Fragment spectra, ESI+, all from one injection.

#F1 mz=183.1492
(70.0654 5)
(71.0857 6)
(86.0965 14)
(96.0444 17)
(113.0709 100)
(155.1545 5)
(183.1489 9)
Ion formula C10H19N2O+; adduct and structure open. Eluted at 237 s.
Peaks:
- 183.1489: precursor
- 155.1545: C9H19N2+ (loss of CO)
- 113.0709: C5H9N2O+ (loss of C5H10)
- 96.0444: C5H6NO+ (loss of C5H13N)
- 86.0965: C5H12N+ (loss of C5H7NO)
- 71.0857: C5H11+
- 70.0654: C4H8N+

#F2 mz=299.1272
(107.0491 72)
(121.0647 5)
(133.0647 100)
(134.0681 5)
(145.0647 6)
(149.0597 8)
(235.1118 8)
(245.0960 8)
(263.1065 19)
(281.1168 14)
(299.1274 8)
Level 2: Enterolactone | C18H18O4 | [M+H]+ | O=C1OCC(Cc2cccc(O)c2)C1Cc1cccc(O)c1. Class: Lignans, neolignans and related compounds > Furanoid lignans. Eluted at 255 s.
Peaks:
- 299.1274: precursor
- 281.1168: C18H17O3+ (loss of H2O)
- 263.1065: C18H15O2+ (loss of 2 H2O)
- 245.0960: C18H13O+ (loss of 3 H2O)
- 235.1118: C17H15O+ (loss of CH2O2 + H2O)
- 149.0597: C9H9O2+
- 145.0647: C10H9O+
- 133.0647: C9H9O+
- 121.0647: C8H9O+
- 107.0491: C7H7O+ (*Cc1cccc(O)c1)

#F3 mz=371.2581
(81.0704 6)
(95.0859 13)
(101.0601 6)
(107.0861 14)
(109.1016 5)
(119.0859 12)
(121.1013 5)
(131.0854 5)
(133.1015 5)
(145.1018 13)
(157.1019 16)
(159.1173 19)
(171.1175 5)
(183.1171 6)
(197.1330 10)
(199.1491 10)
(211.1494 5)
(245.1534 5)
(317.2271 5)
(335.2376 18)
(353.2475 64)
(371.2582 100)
Ion formula C24H35O3+; adduct and structure open. Class: Steroids and steroid derivatives. Eluted at 255 s.
Peaks:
- 371.2582: precursor
- 353.2475: C24H33O2+ (loss of H2O)
- 335.2376: C24H31O+ (loss of 2 H2O)
- 317.2271: C24H29+ (loss of 3 H2O)
- 245.1534: C16H21O2+
- 199.1491: C15H19+
- 197.1330: C15H17+
- 183.1171: C14H15+
- 171.1175: C13H15+
- 159.1173: C12H15+
- 157.1019: C12H13+
- 145.1018: C11H13+
- 133.1015: C10H13+
- 131.0854: C10H11+
- 121.1013: C9H13+
- 119.0859: C9H11+
- 109.1016: C8H13+
- 107.0861: C8H11+
- 101.0601: C5H9O2+
- 95.0859: C7H11+
- 81.0704: C6H9+

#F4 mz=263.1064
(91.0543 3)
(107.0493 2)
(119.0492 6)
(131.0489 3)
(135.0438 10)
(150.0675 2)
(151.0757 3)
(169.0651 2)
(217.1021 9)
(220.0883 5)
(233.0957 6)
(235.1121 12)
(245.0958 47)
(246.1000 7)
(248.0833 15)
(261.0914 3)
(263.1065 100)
Ion formula C18H15O2+; adduct and structure open. Eluted at 256 s.
Peaks:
- 263.1065: precursor
- 248.0833: C17H12O2+•
- 245.0958: C18H13O+ (loss of H2O)
- 235.1121: C17H15O+ (loss of CO)
- 233.0957: C17H13O+ (loss of CH2O)
- 220.0883: C16H12O+•
- 217.1021: C17H13+ (loss of CH2O2)
- 169.0651: C12H9O+ (loss of C6H6O)
- 135.0438: C8H7O2+
- 131.0489: C9H7O+
- 119.0492: C8H7O+
- 107.0493: C7H7O+
- 91.0543: C7H7+

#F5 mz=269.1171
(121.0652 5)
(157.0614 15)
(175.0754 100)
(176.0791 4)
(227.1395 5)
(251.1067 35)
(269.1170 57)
Ion formula C17H17O3+; adduct and structure open. Eluted at 247 s.
Peaks:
- 269.1170: precursor
- 251.1067: C17H15O2+ (loss of H2O)
- 175.0754: C11H11O2+ (loss of C6H6O)
- 121.0652: C8H9O+

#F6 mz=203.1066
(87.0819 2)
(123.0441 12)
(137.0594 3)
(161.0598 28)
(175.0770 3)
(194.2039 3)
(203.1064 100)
Ion formula C13H15O2+; adduct and structure open. Eluted at 223 s.
Peaks:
- 203.1064: precursor
- 161.0598: C10H9O2+ (loss of C3H6)
- 137.0594: C8H9O2+ (loss of C5H6)
- 123.0441: C7H7O2+ (loss of C6H8)
Possible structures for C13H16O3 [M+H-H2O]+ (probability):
- spiro[3,4-dihydrochromene-2,1'-cyclopentane]-4,7-diol, Oc1ccc2c(c1)OC1(CCCC1)CC2O: 0.10
- not listed: 0.90

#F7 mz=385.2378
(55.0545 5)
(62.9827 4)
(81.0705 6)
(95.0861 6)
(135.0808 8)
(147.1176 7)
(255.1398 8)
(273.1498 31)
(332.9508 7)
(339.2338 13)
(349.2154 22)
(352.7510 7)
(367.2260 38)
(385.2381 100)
Ion formula C24H33O4+; adduct and structure open. Class: Steroids and steroid derivatives. Eluted at 238 s.
Peaks:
- 385.2381: precursor
- 367.2260: C24H31O3+ (loss of H2O)
- 349.2154: C24H29O2+ (loss of 2 H2O)
- 273.1498: C17H21O3+
- 147.1176: C11H15+
- 135.0808: C9H11O+
- 95.0861: C7H11+
- 81.0705: C6H9+
- 55.0545: C4H7+

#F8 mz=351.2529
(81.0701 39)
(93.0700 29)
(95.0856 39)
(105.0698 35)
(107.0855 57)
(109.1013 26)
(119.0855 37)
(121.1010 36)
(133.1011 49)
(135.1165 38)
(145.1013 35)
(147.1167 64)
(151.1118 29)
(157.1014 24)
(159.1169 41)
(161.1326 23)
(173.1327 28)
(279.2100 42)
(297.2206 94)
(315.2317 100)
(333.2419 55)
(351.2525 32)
C21H35O4+; most likely C21H34O4 as [M+H]+. No structure assigned. Class: Steroids and steroid derivatives. Eluted at 239 s.
Peaks:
- 351.2525: precursor
- 333.2419: C21H33O3+ (loss of H2O)
- 315.2317: C21H31O2+ (loss of 2 H2O)
- 297.2206: C21H29O+ (loss of 3 H2O)
- 279.2100: C21H27+ (loss of H8O4)
- 173.1327: C13H17+
- 161.1326: C12H17+
- 159.1169: C12H15+
- 157.1014: C12H13+
- 151.1118: C10H15O+
- 147.1167: C11H15+
- 145.1013: C11H13+
- 135.1165: C10H15+
- 133.1011: C10H13+
- 121.1010: C9H13+
- 119.0855: C9H11+
- 109.1013: C8H13+
- 107.0855: C8H11+
- 105.0698: C8H9+
- 95.0856: C7H11+
- 93.0700: C7H9+
- 81.0701: C6H9+
Possible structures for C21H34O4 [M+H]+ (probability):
- 3alpha,20alpha,21-Trihydroxy-5beta-pregnane-11-one, CC12CC(=O)C3C(CCC4CC(O)CCC43C)C1CCC2C(O)CO: 0.30
- Pregnanetriolone, CC(O)C1(O)CCC2C3CCC4CC(O)CCC4(C)C3C(=O)CC21C: 0.07
- not listed: 0.63

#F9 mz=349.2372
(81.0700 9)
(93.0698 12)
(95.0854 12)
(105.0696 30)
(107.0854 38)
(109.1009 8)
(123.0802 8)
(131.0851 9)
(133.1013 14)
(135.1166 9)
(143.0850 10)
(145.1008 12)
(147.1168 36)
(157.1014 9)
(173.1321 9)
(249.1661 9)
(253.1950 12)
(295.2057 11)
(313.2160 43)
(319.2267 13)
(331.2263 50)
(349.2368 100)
Ion formula C21H33O4+; adduct and structure open. Eluted at 228 s.
Peaks:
- 349.2368: precursor
- 331.2263: C21H31O3+ (loss of H2O)
- 319.2267: C20H31O3+ (loss of CH2O)
- 313.2160: C21H29O2+ (loss of 2 H2O)
- 295.2057: C21H27O+ (loss of 3 H2O)
- 253.1950: C19H25+ (loss of C2H8O4)
- 173.1321: C13H17+
- 157.1014: C12H13+
- 147.1168: C11H15+
- 145.1008: C11H13+
- 143.0850: C11H11+
- 135.1166: C10H15+
- 133.1013: C10H13+
- 131.0851: C10H11+
- 123.0802: C8H11O+
- 109.1009: C8H13+
- 107.0854: C8H11+
- 105.0696: C8H9+
- 95.0854: C7H11+
- 93.0698: C7H9+
- 81.0700: C6H9+

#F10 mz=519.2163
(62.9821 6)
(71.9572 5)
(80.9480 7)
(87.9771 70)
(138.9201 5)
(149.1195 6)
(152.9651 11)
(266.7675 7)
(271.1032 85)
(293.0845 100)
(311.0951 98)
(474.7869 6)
No annotation. Eluted at 241 s.

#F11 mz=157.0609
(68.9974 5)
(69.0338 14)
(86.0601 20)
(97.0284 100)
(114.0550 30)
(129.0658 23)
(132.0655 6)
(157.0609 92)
Ion formula C6H9N2O3+; adduct and structure open. Class: Diazines. May be an in-source fragment. Eluted at 240 s.
Peaks:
- 157.0609: precursor
- 129.0658: C5H9N2O2+ (loss of CO)
- 114.0550: C5H8NO2+ (loss of HNCO)
- 97.0284: C5H5O2+ (loss of CH4N2O)
- 86.0601: C4H8NO+ (loss of C2HNO2)
- 69.0338: C4H5O+ (loss of C2H4N2O2)
- 68.9974: C3HO2+ (loss of C3H8N2O)

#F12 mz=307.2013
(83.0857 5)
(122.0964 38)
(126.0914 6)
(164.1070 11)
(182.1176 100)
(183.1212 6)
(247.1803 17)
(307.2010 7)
Tentative composition C17H27N2O3+. Eluted at 247 s.
Peaks:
- 307.2010: precursor
- 247.1803: C15H23N2O+ (loss of C2H4O2)
- 182.1176: C10H16NO2+
- 164.1070: C10H14NO+
- 126.0914: C7H12NO+
- 122.0964: C8H12N+
- 83.0857: C6H11+

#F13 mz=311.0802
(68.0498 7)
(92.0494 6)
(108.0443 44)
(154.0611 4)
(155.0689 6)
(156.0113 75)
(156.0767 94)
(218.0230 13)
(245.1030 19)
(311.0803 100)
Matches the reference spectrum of Sulfadimethoxine. Formula C12H14N4O4S, ion [M+H]+, structure COc1cc(NS(=O)(=O)c2ccc(N)cc2)nc(OC)n1. The isomer Sulfadoxine (COc1ncnc(NS(=O)(=O)c2ccc(N)cc2)c1OC) fits about as well. Belongs to Benzenoids > Benzene and substituted derivatives. Eluted at 217 s.
Peaks:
- 311.0803: precursor
- 245.1030: C12H13N4O2+ (loss of H2O2S)
- 218.0230: C6H8N3O4S+ (loss of C6H7N)
- 156.0767: C6H10N3O2+
- 156.0113: C6H6NO2S+
- 154.0611: C6H8N3O2+
- 108.0443: C6H6NO+
- 92.0494: C6H6N+

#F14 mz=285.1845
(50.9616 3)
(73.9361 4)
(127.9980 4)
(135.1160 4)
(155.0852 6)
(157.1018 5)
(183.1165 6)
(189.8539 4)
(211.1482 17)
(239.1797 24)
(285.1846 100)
Ion formula C19H25O2+; adduct and structure open. Eluted at 235 s.
Peaks:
- 285.1846: precursor
- 239.1797: C18H23+ (loss of CH2O2)
- 211.1482: C16H19+ (loss of C3H6O2)
- 183.1165: C14H15+
- 157.1018: C12H13+
- 155.0852: C12H11+
- 135.1160: C10H15+

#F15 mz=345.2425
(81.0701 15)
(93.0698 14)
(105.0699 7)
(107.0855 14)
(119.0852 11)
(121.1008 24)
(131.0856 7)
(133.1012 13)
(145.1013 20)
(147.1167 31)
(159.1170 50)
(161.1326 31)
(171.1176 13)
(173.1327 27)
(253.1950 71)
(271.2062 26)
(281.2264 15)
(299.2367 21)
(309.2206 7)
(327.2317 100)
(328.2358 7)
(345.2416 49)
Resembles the [M+H-H2O]+ spectrum of a known compound (CC1(C(=O)O)CCCC2(C)C1CCC13CC(CCC21)C1(CO)OC31, m/z 317.2111); the precursor differs by +C2H4. Ion formula C22H33O3+. The formula is firmer than the structure. Eluted at 242 s.
Peaks:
- 345.2416: precursor
- 327.2317: C22H31O2+ (loss of H2O)
- 309.2206: C22H29O+ (loss of 2 H2O)
- 299.2367: C21H31O+ (loss of CH2O2)
- 281.2264: C21H29+ (loss of CH2O2 + H2O)
- 271.2062: C19H27O+ (loss of C3H6O2)
- 253.1950: C19H25+ (loss of C3H8O3)
- 173.1327: C13H17+
- 171.1176: C13H15+
- 161.1326: C12H17+
- 159.1170: C12H15+
- 147.1167: C11H15+
- 145.1013: C11H13+
- 133.1012: C10H13+
- 131.0856: C10H11+
- 121.1008: C9H13+
- 119.0852: C9H11+
- 107.0855: C8H11+
- 105.0699: C8H9+
- 93.0698: C7H9+
- 81.0701: C6H9+

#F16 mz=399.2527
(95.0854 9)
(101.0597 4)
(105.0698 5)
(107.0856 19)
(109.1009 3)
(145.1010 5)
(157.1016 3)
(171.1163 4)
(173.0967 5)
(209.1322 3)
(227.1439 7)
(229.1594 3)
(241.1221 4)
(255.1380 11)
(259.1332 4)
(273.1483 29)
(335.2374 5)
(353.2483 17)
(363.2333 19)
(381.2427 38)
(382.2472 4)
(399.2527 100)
Ion formula C25H35O4+; adduct and structure open. Class: Prenol lipids. Eluted at 251 s.
Peaks:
- 399.2527: precursor
- 381.2427: C25H33O3+ (loss of H2O)
- 363.2333: C25H31O2+ (loss of 2 H2O)
- 353.2483: C24H33O2+ (loss of CH2O2)
- 335.2374: C24H31O+ (loss of CH2O2 + H2O)
- 273.1483: C17H21O3+
- 259.1332: C16H19O3+
- 255.1380: C17H19O2+
- 241.1221: C16H17O2+
- 229.1594: C16H21O+
- 227.1439: C16H19O+
- 209.1322: C16H17+
- 173.0967: C12H13O+
- 171.1163: C13H15+
- 157.1016: C12H13+
- 145.1010: C11H13+
- 109.1009: C8H13+
- 107.0856: C8H11+
- 105.0698: C8H9+
- 101.0597: C5H9O2+
- 95.0854: C7H11+

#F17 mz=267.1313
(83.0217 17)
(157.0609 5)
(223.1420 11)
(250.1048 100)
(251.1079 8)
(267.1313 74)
C11H20N2NaO4+; most likely C11H20N2O4 as [M+Na]+. No structure assigned. Eluted at 254 s.
Peaks:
- 267.1313: precursor
- 250.1048: C11H17NNaO4+ (loss of NH3)
- 223.1420: C10H20N2NaO2+ (loss of CO2)
- 157.0609: C6H9N2O3+
Possible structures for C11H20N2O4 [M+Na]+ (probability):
- 2-(carbamoylcarbamoyl)-2-ethyl-3-methylhexanoic acid, CCCC(C)C(CC)(C(=O)O)C(=O)NC(N)=O: 0.25
- not listed: 0.75

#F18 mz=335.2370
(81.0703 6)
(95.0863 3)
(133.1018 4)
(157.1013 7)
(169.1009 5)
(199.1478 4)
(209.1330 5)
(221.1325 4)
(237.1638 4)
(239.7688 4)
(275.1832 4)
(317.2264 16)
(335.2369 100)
Tentative composition C24H31O+. Eluted at 236 s.
Peaks:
- 335.2369: precursor
- 317.2264: C24H29+ (loss of H2O)
- 237.1638: C18H21+ (loss of C6H10O)
- 221.1325: C17H17+
- 209.1330: C16H17+
- 199.1478: C15H19+
- 169.1009: C13H13+
- 157.1013: C12H13+
- 133.1018: C10H13+
- 95.0863: C7H11+
- 81.0703: C6H9+

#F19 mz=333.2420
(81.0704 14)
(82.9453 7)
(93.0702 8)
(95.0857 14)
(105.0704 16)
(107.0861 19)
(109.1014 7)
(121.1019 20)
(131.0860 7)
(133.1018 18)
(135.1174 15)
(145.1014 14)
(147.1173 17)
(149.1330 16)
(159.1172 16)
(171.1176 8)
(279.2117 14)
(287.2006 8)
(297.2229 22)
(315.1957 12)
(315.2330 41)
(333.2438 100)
Ion formula C21H33O3+; adduct and structure open. Class: Steroids and steroid derivatives. Eluted at 239 s.
Peaks:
- 333.2438: precursor
- 315.2330: C21H31O2+ (loss of H2O)
- 287.2006: C19H27O2+ (loss of C2H6O)
- 279.2117: C21H27+ (loss of 3 H2O)
- 171.1176: C13H15+
- 159.1172: C12H15+
- 149.1330: C11H17+
- 147.1173: C11H15+
- 145.1014: C11H13+
- 135.1174: C10H15+
- 133.1018: C10H13+
- 131.0860: C10H11+
- 121.1019: C9H13+
- 109.1014: C8H13+
- 107.0861: C8H11+
- 105.0704: C8H9+
- 95.0857: C7H11+
- 93.0702: C7H9+
- 81.0704: C6H9+
Possible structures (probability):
- Alfaxalone, CC(=O)C1CCC2C3CCC4CC(O)CCC4(C)C3C(=O)CC12C as [M+H]+: 0.24
- 5beta-dihydrodeoxycorticosterone, CC12CCC(=O)CC1CCC1C2CCC2(C)C(C(=O)CO)CCC12 as [M+H]+: 0.21
- Tetrahydrodeoxycortisol, CC12CCC(O)CC1CCC1C2CCC2(C)C1CCC2(O)C(=O)CO as [M+H-H2O]+: 0.07
- CC(=O)C12OC1CC1C3CCC4CC(O)CCC4(C)C3CCC12C as [M+H]+: 0.07
- CC1OC2OC3CC24C1CCC4C1CCC2CC(O)CCC2(C)C31 as [M+H]+: 0.05
- not listed: 0.36

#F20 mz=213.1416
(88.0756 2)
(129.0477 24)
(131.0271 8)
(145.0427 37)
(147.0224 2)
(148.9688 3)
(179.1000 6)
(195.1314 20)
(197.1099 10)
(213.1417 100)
No annotation. Eluted at 217 s.

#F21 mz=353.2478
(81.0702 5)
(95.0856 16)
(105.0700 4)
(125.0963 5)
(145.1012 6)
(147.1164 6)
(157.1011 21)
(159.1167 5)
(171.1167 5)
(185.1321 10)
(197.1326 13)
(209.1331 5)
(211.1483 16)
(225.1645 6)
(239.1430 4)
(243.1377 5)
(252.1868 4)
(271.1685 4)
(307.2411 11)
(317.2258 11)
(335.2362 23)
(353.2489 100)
Ion formula C24H33O2+; adduct and structure open. Class: Steroids and steroid derivatives. May be an in-source fragment of F16. Eluted at 250 s.
Peaks:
- 353.2489: precursor
- 335.2362: C24H31O+ (loss of H2O)
- 317.2258: C24H29+ (loss of 2 H2O)
- 307.2411: C23H31+ (loss of CH2O2)
- 271.1685: C18H23O2+ (loss of C6H10)
- 252.1868: C19H24+•
- 243.1377: C16H19O2+
- 239.1430: C17H19O+
- 225.1645: C17H21+
- 211.1483: C16H19+
- 209.1331: C16H17+
- 197.1326: C15H17+
- 185.1321: C14H17+
- 171.1167: C13H15+
- 159.1167: C12H15+
- 157.1011: C12H13+
- 147.1164: C11H15+
- 145.1012: C11H13+
- 125.0963: C8H13O+
- 105.0700: C8H9+
- 95.0856: C7H11+
- 81.0702: C6H9+

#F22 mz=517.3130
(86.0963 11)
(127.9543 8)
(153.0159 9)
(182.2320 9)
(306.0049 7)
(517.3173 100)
Unknown. Eluted at 221 s.

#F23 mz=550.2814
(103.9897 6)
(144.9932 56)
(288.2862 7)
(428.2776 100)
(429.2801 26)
No annotation. Eluted at 251 s.

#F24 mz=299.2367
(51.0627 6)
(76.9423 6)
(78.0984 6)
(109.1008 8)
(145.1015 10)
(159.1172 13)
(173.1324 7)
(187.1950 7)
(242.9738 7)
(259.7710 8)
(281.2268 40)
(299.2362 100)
Ion formula C21H31O+; adduct and structure open. Eluted at 243 s.
Peaks:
- 299.2362: precursor
- 281.2268: C21H29+ (loss of H2O)
- 173.1324: C13H17+
- 159.1172: C12H15+
- 145.1015: C11H13+
- 109.1008: C8H13+
Possible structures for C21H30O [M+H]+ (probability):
- Cc1ccc2c(c1C)CCC1C2CCC2CC(O)CCC21C: 0.10
- CCC12CCC3C(CC=C4C=C(C)CCC43C)C1CCC2=O: 0.06
- CCC12CCC(C)=CC1=CCC1C3CCC(=O)C3(C)CCC12: 0.04
- not listed: 0.80

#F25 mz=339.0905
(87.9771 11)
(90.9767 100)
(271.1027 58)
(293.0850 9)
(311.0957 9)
Unassigned. Eluted at 240 s.

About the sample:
Source: Rattus norvegicus
MS platform: Q Exactive
Extract: 50% MeOH
Method: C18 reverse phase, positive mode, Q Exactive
Setting: site NY
Material: cecum
Dataset: CMI - SEED - Cecum Metabolomics
MassIVE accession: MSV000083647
